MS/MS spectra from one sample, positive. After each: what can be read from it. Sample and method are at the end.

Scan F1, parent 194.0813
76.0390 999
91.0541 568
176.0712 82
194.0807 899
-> Neutral formula C10H11NO3 ([M+H]+); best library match Phenylacetylglycine, SMILES O=C(O)CNC(=O)Cc1ccccc1. No standard was run, so an isomer is possible. Observed at 3.2 min.
Peak formulas, by exact mass: 194.0807 C10H12NO3+ (precursor) | 176.0712 C10H10NO2+ (H2O lost) | 91.0541 C7H7+ benzyl/tropylium | 76.0390 C2H6NO2+

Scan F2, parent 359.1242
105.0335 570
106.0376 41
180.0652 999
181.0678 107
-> Composition C18H19N2O6+; not identified further. Estimated probability 0.99. Observed at 2.8 min.
Peak formulas, by exact mass: 180.0652 C9H10NO3+ | 105.0335 C7H5O+

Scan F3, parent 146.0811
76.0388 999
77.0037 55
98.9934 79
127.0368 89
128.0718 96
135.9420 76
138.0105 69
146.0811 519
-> Likely formula C6H11NO3 ([M+H]+, ion C6H12NO3+). Estimated probability 0.93. Observed at 1.0 min.
Ranked candidates for C6H11NO3 [M+H]+: N-butyrylglycine, CCCC(=O)NCC(=O)O 0.14 | N-Isobutyrylglycine, CC(C)C(=O)NCC(=O)O 0.07 | none of these 0.79
Peak formulas, by exact mass: 146.0811 C6H12NO3+ (precursor) | 128.0718 C6H10NO2+ (H2O lost) | 76.0388 C2H6NO2+ (C4H6O lost)

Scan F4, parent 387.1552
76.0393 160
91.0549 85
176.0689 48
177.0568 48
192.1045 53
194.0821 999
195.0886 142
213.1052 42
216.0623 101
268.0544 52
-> Composition C20H23N2O6+; not identified further. Estimated probability 0.99. Observed at 3.2 min.
Peak formulas, by exact mass: 194.0821 C10H12NO3+ | 91.0549 C7H7+ | 76.0393 C2H6NO2+

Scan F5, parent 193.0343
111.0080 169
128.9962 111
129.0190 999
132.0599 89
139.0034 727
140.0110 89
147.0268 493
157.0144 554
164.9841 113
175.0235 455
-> [M+H]+ of C6H8O7. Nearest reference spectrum Citric acid, O=C(O)CC(O)(CC(=O)O)C(=O)O; the fit is partial, so an isomer is as likely. Observed at 0.5 min.
Peak formulas, by exact mass: 175.0235 C6H7O6+ (H2O lost) | 157.0144 C6H5O5+ (2 H2O lost) | 129.0190 C5H5O4+ (CH2O2 + H2O lost) | 111.0080 C5H3O3+ (CH6O4 lost)

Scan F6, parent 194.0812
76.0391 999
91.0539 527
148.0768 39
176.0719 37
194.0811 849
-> Phenylacetylglycine, C10H11NO3, [M+H]+, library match (level 2). SMILES C(=O)(O)CNC(=O)Cc1ccccc1. Observed at 3.2 min.
Peak formulas, by exact mass: 194.0811 C10H12NO3+ (precursor) | 176.0719 C10H10NO2+ (H2O lost) | 91.0539 C7H7+ benzyl/tropylium | 76.0391 C2H6NO2+

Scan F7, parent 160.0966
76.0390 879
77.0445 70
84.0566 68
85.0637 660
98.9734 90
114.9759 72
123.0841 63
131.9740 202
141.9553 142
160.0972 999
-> Likely formula C7H13NO3 ([M+H]+, ion C7H14NO3+). Estimated probability 0.95. Observed at 2.1 min.
Ranked candidates for C7H13NO3 [M+H]+: Gly-C5:0, CCCCC(=O)NCC(=O)O 0.07 | Isovalerylglycine, CC(C)CC(=O)NCC(=O)O 0.07 | none of these 0.86
Peak formulas, by exact mass: 160.0972 C7H14NO3+ (precursor) | 85.0637 C5H9O+ (C2H5NO2 lost) | 76.0390 C2H6NO2+ (C5H8O lost)

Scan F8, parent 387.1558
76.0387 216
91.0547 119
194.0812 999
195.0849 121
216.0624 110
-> Composition C20H23N2O6+; not identified further. Estimated probability 0.99. Observed at 3.2 min.
Peak formulas, by exact mass: 194.0812 C10H12NO3+ | 91.0547 C7H7+ | 76.0387 C2H6NO2+

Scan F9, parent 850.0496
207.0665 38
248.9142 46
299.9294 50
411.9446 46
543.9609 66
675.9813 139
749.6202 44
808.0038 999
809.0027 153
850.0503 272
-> Not annotated. Observed at 0.7 min.

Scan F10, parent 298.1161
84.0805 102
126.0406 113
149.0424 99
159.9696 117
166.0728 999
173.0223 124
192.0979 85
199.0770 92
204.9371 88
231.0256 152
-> Composition C11H16N5O5+; not identified further. Likely class: Purine nucleosides. Estimated probability 0.93. Observed at 1.4 min.
Peak formulas, by exact mass: 166.0728 C6H8N5O+ | 84.0805 C5H10N+

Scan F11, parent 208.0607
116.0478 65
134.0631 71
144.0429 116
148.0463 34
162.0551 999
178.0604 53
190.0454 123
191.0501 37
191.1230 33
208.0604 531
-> Likely formula C10H9NO4 ([M+H]+, ion C10H10NO4+). Likely class: Indoles and derivatives. Estimated probability 0.96. Observed at 3.0 min.
Ranked candidates for C10H9NO4 [M+H]+: 2-(7-hydroxy-2-oxo-1,3-dihydroindol-3-yl)acetic acid, O=C(O)CC1C(=O)Nc2c(O)cccc21 0.14 | 2-(6-hydroxy-2-oxo-1,3-dihydroindol-3-yl)acetic acid, O=C(O)CC1C(=O)Nc2cc(O)ccc21 0.05 | 2-(5-hydroxy-2-oxo-1,3-dihydroindol-3-yl)acetic acid, O=C(O)CC1C(=O)Nc2ccc(O)cc21 (in silico) 0.03 | none of these 0.78
Peak formulas, by exact mass: 208.0604 C10H10NO4+ (precursor) | 162.0551 C9H8NO2+ (CH2O2 lost)

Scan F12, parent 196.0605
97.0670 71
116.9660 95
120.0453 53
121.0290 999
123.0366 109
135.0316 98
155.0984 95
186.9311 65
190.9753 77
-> Composition C9H10NO4+; not identified further. Estimated probability 0.99. Observed at 1.7 min.
Peak formulas, by exact mass: 121.0290 C7H5O2+ (C2H5NO2 lost) | 120.0453 C7H6NO+ (C2H4O3 lost)

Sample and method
Source: Mus musculus
Acquired on: Bruker impact HD (Q-TOF)
Preparation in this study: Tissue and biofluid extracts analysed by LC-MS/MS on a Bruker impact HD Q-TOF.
Time: embryonic day 17.5
Material: urine
Treatment: poly(I:C) (maternal immune stimulation)
Title: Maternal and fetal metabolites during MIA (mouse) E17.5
